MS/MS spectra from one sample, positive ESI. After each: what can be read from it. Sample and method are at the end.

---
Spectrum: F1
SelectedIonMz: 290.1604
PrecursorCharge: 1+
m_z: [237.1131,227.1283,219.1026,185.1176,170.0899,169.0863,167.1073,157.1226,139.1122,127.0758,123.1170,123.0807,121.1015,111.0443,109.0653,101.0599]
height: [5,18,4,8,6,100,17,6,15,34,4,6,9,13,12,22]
assignment: ["C13H17O4+ (2 H2O + NH3 lost)","C12H19O4+ (CH5NO2 lost)",null,"C10H17O3+",null,"C9H13O3+","C10H15O2+","C9H17O2+","C9H15O+","C7H11O2+","C9H15+",null,"C9H13+","C6H7O2+","C7H9O+","C5H9O2+"]
Annotation: The ion is C13H24NO6+. Confidence 0.99. Eluted at 136 s.

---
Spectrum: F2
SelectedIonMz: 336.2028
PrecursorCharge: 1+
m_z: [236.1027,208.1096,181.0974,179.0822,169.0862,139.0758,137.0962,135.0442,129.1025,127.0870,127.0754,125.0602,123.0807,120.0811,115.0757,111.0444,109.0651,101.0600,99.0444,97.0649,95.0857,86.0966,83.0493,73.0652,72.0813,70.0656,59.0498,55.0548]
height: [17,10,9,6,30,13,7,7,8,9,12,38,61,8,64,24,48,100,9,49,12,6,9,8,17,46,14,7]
assignment: [null,"C12H16O3+•",null,null,"C9H13O3+","C8H11O2+","C9H13O+","C8H7O2+",null,null,"C7H11O2+","C7H9O2+",null,null,"C6H11O2+","C6H7O2+","C7H9O+","C5H9O2+","C5H7O2+","C6H9O+","C7H11+",null,"C5H7O+","C4H9O+",null,null,"C3H7O+","C4H7+"]
Annotation: The ion is C15H30NO7+. Confidence 0.91. Eluted at 136 s.

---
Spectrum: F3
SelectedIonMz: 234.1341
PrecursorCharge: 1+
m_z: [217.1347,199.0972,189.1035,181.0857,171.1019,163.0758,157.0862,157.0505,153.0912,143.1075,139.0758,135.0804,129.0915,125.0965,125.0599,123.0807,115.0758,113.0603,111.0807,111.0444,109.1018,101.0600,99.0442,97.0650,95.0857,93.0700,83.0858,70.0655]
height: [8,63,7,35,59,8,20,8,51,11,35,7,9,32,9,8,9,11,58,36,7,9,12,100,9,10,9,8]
assignment: [null,"C10H15O4+ (H2O + NH3 lost)",null,"C10H13O3+ (2 H2O + NH3 lost)","C9H15O3+ (CH5NO2 lost)","C10H11O2+ (H9NO3 lost)","C8H13O3+ (C2H7NO2 lost)","C7H9O4+ (C3H11NO lost)","C9H13O2+ (CH7NO3 lost)","C8H15O2+ (C2H5NO3 lost)","C8H11O2+ (C2H9NO3 lost)","C9H11O+ (CH9NO4 lost)","C7H13O2+","C8H13O+","C7H9O2+",null,"C6H11O2+","C6H9O2+","C7H11O+","C6H7O2+","C8H13+","C5H9O2+","C5H7O2+","C6H9O+","C7H11+","C7H9+","C6H11+",null]
Annotation: Ion C10H20NO5+, likely [M+NH4]+ of C10H16O5; structure open. Confidence 0.98. Eluted at 136 s.

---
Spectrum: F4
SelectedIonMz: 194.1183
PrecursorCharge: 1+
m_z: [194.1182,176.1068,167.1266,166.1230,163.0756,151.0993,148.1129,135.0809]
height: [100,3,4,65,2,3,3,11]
assignment: ["C11H16NO2+ (precursor)","C11H14NO+ (H2O lost)",null,"C10H16NO+ (CO lost)",null,null,"C10H14N+ (CH2O2 lost)","C9H11O+ (C2H5NO lost)"]
Annotation: Ion C11H16NO2+, likely [M+H]+ of C11H15NO2; structure open. Confidence 0.87. Eluted at 136 s.
Candidates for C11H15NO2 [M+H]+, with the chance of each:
  CNC1=C(C)C(=O)C=C(C(C)C)C1=O 30%
  1-methyl-3,4-di(propan-2-ylidene)pyrrolidine-2,5-dione, CC(C)=C1C(=O)N(C)C(=O)C1=C(C)C 6%
  2-tert-butyl-6-(methylamino)cyclohexa-2,5-diene-1,4-dione, CNC1=CC(=O)C=C(C(C)(C)C)C1=O 3%
  other 61%

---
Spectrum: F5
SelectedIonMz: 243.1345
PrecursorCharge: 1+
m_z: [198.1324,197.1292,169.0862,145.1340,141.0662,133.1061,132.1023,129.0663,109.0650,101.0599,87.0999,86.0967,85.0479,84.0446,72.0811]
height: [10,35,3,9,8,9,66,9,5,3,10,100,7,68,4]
assignment: [null,"C10H17N2O2+ (CH2O2 lost)",null,null,null,null,"C6H14NO2+","C5H9N2O2+",null,null,null,"C5H12N+",null,"C4H6NO+","C4H10N+"]
Annotation: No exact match. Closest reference: Pyroglutamylvaline, CC(C)C(NC(=O)C1CCC(=O)N1)C(=O)O ([M+H]+ 229.1183), shifted by +14.0157 (+CH2). Likely C11H18N2O4, observed as [M+H]+. Probably one more CH2 (methylated form or homolog); the site is not known. The scaffold is a hypothesis. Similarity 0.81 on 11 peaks. Eluted at 136 s.

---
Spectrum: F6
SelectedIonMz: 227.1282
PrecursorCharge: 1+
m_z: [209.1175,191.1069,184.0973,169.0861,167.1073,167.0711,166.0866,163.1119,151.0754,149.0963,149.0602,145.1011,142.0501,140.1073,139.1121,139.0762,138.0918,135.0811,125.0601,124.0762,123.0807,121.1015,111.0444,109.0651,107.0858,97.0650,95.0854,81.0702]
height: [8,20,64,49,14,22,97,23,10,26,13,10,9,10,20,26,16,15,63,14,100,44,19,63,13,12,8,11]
assignment: ["C12H17O3+ (H2O lost)","C12H15O2+ (2 H2O lost)",null,"C9H13O3+ (C3H6O lost)","C10H15O2+ (C2H4O2 lost)","C9H11O3+ (C3H8O lost)",null,"C11H15O+ (CH2O2 + H2O lost)","C9H11O2+ (C3H8O2 lost)","C10H13O+ (C2H6O3 lost)","C9H9O2+ (C3H10O2 lost)","C11H13+ (CH6O4 lost)",null,null,"C9H15O+ (C3H4O3 lost)","C8H11O2+ (C4H8O2 lost)",null,"C9H11O+ (C3H8O3 lost)","C7H9O2+",null,null,"C9H13+","C6H7O2+","C7H9O+","C8H11+","C6H9O+","C7H11+","C6H9+"]
Annotation: The ion is C12H19O4+. Confidence 1.00. Eluted at 138 s.

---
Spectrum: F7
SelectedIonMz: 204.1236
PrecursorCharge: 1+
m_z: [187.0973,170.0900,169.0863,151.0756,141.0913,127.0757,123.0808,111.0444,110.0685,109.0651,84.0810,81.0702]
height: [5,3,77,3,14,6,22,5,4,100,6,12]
assignment: ["C9H15O4+ (NH3 lost)",null,"C9H13O3+ (H2O + NH3 lost)",null,"C8H13O2+ (CH5NO2 lost)","C7H11O2+ (C2H7NO2 lost)",null,"C6H7O2+ (C3H11NO2 lost)",null,"C7H9O+ (C2H9NO3 lost)",null,"C6H9+"]
Annotation: The ion is C9H18NO4+. Class: Lactones. Confidence 1.00. Eluted at 138 s.

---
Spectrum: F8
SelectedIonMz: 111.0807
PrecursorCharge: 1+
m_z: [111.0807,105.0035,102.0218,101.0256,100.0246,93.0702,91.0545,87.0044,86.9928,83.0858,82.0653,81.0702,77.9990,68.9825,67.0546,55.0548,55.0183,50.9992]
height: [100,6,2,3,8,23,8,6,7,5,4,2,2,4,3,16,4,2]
assignment: ["C7H11O+ (precursor)",null,null,null,null,"C7H9+ (H2O lost)",null,null,null,"C6H11+ (CO lost)",null,"C6H9+ (CH2O lost)",null,null,"C5H7+ (C2H4O lost)","C4H7+ (C3H4O lost)","C3H3O+ (C4H8 lost)",null]
Annotation: The ion is C7H11O+. Confidence 1.00. Eluted at 138 s.

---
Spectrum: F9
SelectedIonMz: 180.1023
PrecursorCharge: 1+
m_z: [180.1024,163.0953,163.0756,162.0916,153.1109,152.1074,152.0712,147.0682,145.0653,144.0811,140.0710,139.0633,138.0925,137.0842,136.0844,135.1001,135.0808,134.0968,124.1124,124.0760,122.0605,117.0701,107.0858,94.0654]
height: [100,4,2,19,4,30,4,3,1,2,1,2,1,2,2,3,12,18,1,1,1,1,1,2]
assignment: ["C10H14NO2+ (precursor)",null,"C10H11O2+ (NH3 lost)","C10H12NO+ (H2O lost)",null,"C9H14NO+ (CO lost)","C8H10NO2+ (C2H4 lost)",null,"C10H9O+ (H2O + NH3 lost)","C10H10N+ (2 H2O lost)",null,null,"C8H12NO+ (C2H2O lost)",null,null,null,"C9H11O+ (CH3NO lost)","C9H12N+ (CH2O2 lost)","C8H14N+ (C2O2 lost)",null,null,null,null,"C6H8N+ (C4H6O2 lost)"]
Annotation: Ion C10H14NO2+, likely [M+H]+ of C10H13NO2; structure open. Confidence 0.91. Eluted at 139 s.

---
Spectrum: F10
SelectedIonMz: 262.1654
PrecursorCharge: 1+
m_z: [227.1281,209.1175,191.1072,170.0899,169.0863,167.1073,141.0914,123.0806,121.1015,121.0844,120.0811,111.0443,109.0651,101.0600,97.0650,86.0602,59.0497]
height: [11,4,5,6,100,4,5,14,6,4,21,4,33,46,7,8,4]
assignment: ["C12H19O4+ (H2O + NH3 lost)",null,"C12H15O2+ (H9NO3 lost)",null,"C9H13O3+ (C3H11NO2 lost)",null,"C8H13O2+",null,"C9H13+",null,null,null,"C7H9O+","C5H9O2+","C6H9O+",null,"C3H7O+"]
Annotation: The ion is C12H24NO5+. Confidence 1.00. Eluted at 139 s.

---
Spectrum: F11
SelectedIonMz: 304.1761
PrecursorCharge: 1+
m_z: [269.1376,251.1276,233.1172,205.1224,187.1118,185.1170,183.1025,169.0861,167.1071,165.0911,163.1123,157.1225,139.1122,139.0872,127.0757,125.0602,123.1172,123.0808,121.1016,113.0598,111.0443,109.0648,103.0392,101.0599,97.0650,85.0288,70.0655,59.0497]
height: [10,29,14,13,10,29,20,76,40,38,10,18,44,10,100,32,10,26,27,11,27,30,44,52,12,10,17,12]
assignment: [null,"C14H19O4+ (2 H2O + NH3 lost)","C14H17O3+ (H9NO3 lost)","C13H17O2+ (CH9NO4 lost)","C13H15O+","C10H17O3+","C10H15O3+","C9H13O3+","C10H15O2+","C10H13O2+","C11H15O+","C9H17O2+","C9H15O+",null,"C7H11O2+","C7H9O2+","C9H15+",null,"C9H13+","C6H9O2+","C6H7O2+","C7H9O+","C4H7O3+","C5H9O2+","C6H9O+","C4H5O2+",null,"C3H7O+"]
Annotation: Ion C14H26NO6+, likely [M+NH4]+ of C14H22O6; structure open. Confidence 0.96. Eluted at 140 s.

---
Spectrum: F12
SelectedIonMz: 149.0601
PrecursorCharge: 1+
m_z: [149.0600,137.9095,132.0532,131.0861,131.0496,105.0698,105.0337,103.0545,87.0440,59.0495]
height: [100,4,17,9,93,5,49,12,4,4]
assignment: ["C9H9O2+ (precursor)",null,null,null,"C9H7O+ (H2O lost)","C8H9+ (CO2 lost)","C7H5O+ (C2H4O lost)","C8H7+ (CH2O2 lost)",null,null]
Annotation: Ion C9H9O2+, likely [M+H]+ of C9H8O2; structure open. Confidence 0.98. Eluted at 140 s.

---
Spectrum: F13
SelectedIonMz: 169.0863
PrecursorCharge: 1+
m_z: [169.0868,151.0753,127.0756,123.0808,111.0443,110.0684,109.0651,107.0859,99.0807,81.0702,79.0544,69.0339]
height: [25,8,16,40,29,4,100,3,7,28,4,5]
assignment: ["C9H13O3+ (precursor)","C9H11O2+ (H2O lost)","C7H11O2+ (C2H2O lost)",null,"C6H7O2+ (C3H6O lost)",null,"C7H9O+ (C2H4O2 lost)",null,"C6H11O+ (C3H2O2 lost)","C6H9+ (C3H4O3 lost)","C6H7+ (C3H6O3 lost)","C4H5O+"]
Annotation: The ion is C9H13O3+. Confidence 1.00. Eluted at 140 s.

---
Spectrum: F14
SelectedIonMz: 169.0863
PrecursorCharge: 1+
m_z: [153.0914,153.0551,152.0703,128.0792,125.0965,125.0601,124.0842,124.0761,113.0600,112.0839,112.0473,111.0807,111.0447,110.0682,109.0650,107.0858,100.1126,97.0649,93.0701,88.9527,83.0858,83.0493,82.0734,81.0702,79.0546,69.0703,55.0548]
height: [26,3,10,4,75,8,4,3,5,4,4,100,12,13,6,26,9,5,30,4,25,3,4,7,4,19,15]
assignment: [null,null,null,null,"C8H13O+ (CO2 lost)","C7H9O2+ (C2H4O lost)",null,null,"C6H9O2+ (C3H4O lost)",null,null,"C7H11O+ (C2H2O2 lost)","C6H7O2+ (C3H6O lost)",null,"C7H9O+ (C2H4O2 lost)","C8H11+ (CH2O3 lost)",null,"C6H9O+ (C3H4O2 lost)","C7H9+ (C2H4O3 lost)",null,"C6H11+ (C3H2O3 lost)",null,null,"C6H9+ (C3H4O3 lost)",null,"C5H9+","C4H7+"]
Annotation: The ion is C9H13O3+. Confidence 1.00. Eluted at 140 s.

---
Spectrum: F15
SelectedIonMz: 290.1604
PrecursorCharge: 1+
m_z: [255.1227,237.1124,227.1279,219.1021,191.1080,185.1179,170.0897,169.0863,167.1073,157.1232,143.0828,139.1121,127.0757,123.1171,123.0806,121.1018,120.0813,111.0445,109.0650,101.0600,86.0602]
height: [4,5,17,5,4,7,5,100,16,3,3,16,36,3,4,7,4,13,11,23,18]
assignment: [null,"C13H17O4+ (2 H2O + NH3 lost)","C12H19O4+ (CH5NO2 lost)","C13H15O3+ (H9NO3 lost)",null,"C10H17O3+",null,"C9H13O3+","C10H15O2+",null,null,"C9H15O+","C7H11O2+",null,null,"C9H13+",null,"C6H7O2+","C7H9O+","C5H9O2+",null]
Annotation: Ion C13H24NO6+, likely [M+NH4]+ of C13H20O6; structure open. Confidence 0.92. Eluted at 141 s.
Candidates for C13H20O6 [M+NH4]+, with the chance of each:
  6,8-dioxotridecanedioic acid, O=C(O)CCCCC(=O)CC(=O)CCCCC(=O)O 5%
  CCC1CC(=O)OC(C)CC(=O)OC(C)CC(=O)O1 3%
  CC(C)(CC(=O)CC(=O)CC(C)(C)C(=O)O)C(=O)O (in silico) 3%
  other 89%

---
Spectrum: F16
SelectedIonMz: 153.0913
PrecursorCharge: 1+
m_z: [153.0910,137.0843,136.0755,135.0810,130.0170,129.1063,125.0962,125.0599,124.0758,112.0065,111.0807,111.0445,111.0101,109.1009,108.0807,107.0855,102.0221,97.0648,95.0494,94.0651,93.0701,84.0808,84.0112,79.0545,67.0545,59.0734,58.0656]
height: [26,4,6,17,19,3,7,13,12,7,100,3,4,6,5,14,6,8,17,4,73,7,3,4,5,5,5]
assignment: ["C9H13O2+ (precursor)",null,null,"C9H11O+ (H2O lost)",null,null,"C8H13O+ (CO lost)","C7H9O2+ (C2H4 lost)",null,null,"C7H11O+ (C2H2O lost)",null,null,"C8H13+ (CO2 lost)",null,"C8H11+ (CH2O2 lost)",null,"C6H9O+ (C3H4O lost)","C6H7O+ (C3H6O lost)",null,"C7H9+ (C2H4O2 lost)",null,null,"C6H7+ (C3H6O2 lost)","C5H7+ (C4H6O2 lost)",null,null]
Annotation: The ion is C9H13O2+. Confidence 0.99. Eluted at 141 s.

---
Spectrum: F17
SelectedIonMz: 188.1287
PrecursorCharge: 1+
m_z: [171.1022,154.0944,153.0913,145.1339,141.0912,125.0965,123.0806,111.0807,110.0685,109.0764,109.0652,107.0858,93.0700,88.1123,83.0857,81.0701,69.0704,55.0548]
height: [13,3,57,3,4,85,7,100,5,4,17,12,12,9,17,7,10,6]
assignment: ["C9H15O3+ (NH3 lost)",null,"C9H13O2+ (H2O + NH3 lost)",null,null,"C8H13O+ (CH5NO2 lost)",null,"C7H11O+ (C2H7NO2 lost)",null,null,"C7H9O+ (C2H9NO2 lost)","C8H11+ (CH7NO3 lost)","C7H9+ (C2H9NO3 lost)",null,"C6H11+","C6H9+","C5H9+","C4H7+"]
Annotation: The ion is C9H18NO3+. Confidence 1.00. Eluted at 142 s.

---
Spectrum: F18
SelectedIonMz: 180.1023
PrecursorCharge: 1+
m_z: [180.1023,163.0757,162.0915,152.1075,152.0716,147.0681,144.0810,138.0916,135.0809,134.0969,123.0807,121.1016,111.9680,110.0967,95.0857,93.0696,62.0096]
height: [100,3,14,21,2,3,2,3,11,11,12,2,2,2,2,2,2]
assignment: ["C10H14NO2+ (precursor)","C10H11O2+ (NH3 lost)","C10H12NO+ (H2O lost)","C9H14NO+ (CO lost)","C8H10NO2+ (C2H4 lost)","C9H9NO+•","C10H10N+ (2 H2O lost)","C8H12NO+ (C2H2O lost)","C9H11O+ (CH3NO lost)","C9H12N+ (CH2O2 lost)",null,"C9H13+ (CHNO2 lost)",null,"C7H12N+ (C3H2O2 lost)","C7H11+ (C3H3NO2 lost)","C7H9+ (C3H5NO2 lost)",null]
Annotation: Ion C10H14NO2+, likely [M+H]+ of C10H13NO2; structure open. Confidence 0.89. Eluted at 143 s.

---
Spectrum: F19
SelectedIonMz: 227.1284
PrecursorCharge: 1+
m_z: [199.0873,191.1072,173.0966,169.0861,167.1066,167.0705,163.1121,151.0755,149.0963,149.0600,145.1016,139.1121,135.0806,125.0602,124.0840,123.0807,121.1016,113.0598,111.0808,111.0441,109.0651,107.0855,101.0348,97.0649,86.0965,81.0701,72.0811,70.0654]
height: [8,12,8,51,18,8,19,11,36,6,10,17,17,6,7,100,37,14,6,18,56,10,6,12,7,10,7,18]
assignment: [null,"C12H15O2+ (2 H2O lost)","C12H13O+ (3 H2O lost)","C9H13O3+ (C3H6O lost)","C10H15O2+ (C2H4O2 lost)","C9H11O3+ (C3H8O lost)","C11H15O+ (CH2O2 + H2O lost)","C9H11O2+ (C3H8O2 lost)","C10H13O+ (C2H6O3 lost)","C9H9O2+ (C3H10O2 lost)","C11H13+ (CH6O4 lost)","C9H15O+ (C3H4O3 lost)","C9H11O+ (C3H8O3 lost)","C7H9O2+",null,null,"C9H13+","C6H9O2+","C7H11O+","C6H7O2+","C7H9O+","C8H11+",null,"C6H9O+",null,"C6H9+",null,null]
Annotation: Level 4: C12H19O4+. Co-elutes with F15, which gives this ion as a fragment: possibly formed in the source. Eluted at 143 s.

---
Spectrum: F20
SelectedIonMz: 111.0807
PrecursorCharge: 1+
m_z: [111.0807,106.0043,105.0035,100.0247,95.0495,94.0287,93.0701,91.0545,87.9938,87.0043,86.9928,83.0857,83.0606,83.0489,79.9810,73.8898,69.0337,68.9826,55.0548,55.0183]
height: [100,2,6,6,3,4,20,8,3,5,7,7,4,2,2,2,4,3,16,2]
assignment: ["C7H11O+ (precursor)",null,null,null,"C6H7O+ (CH4 lost)",null,"C7H9+ (H2O lost)",null,null,null,null,"C6H11+ (CO lost)",null,"C5H7O+ (C2H4 lost)",null,null,"C4H5O+ (C3H6 lost)",null,"C4H7+ (C3H4O lost)","C3H3O+ (C4H8 lost)"]
Annotation: The ion is C7H11O+. Confidence 1.00. Eluted at 143 s.

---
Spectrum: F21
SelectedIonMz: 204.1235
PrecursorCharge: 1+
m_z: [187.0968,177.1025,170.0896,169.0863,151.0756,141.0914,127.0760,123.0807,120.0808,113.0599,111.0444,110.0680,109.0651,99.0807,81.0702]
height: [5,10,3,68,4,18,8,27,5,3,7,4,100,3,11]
assignment: ["C9H15O4+ (NH3 lost)",null,null,"C9H13O3+ (H2O + NH3 lost)",null,"C8H13O2+ (CH5NO2 lost)","C7H11O2+ (C2H7NO2 lost)",null,null,null,"C6H7O2+ (C3H11NO2 lost)",null,"C7H9O+ (C2H9NO3 lost)",null,"C6H9+"]
Annotation: Ion C9H18NO4+, likely [M+NH4]+ of C9H14O4; structure open. Confidence 0.97. Eluted at 144 s.
Candidates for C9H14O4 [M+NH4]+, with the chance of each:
  3-(2,2-dimethyl-5-oxooxolan-3-yl)propanoic acid, CC1(C)OC(=O)CC1CCC(=O)O 6%
  3-hydroxy-5,5-dimethyl-3-(2-oxopropyl)oxolan-2-one, CC(=O)CC1(O)CC(C)(C)OC1=O 4%
  other 90%

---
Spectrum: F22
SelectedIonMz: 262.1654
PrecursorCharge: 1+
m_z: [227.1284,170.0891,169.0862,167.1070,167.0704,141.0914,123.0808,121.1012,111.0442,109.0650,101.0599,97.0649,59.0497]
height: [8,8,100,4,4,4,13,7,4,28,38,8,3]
assignment: ["C12H19O4+ (H2O + NH3 lost)",null,"C9H13O3+ (C3H11NO2 lost)","C10H15O2+ (C2H9NO3 lost)","C9H11O3+ (C3H13NO2 lost)",null,null,"C9H13+","C6H7O2+","C7H9O+","C5H9O2+","C6H9O+",null]
Annotation: Ion C12H24NO5+, likely [M+NH4]+ of C12H20O5; structure open. Confidence 0.97. Eluted at 145 s.

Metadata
Sample origin: Homo sapiens
MS platform: Q Exactive
Sample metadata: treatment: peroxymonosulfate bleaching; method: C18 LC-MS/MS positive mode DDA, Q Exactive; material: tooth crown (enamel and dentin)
Study: phase 3 300 human teeth samples
Accession: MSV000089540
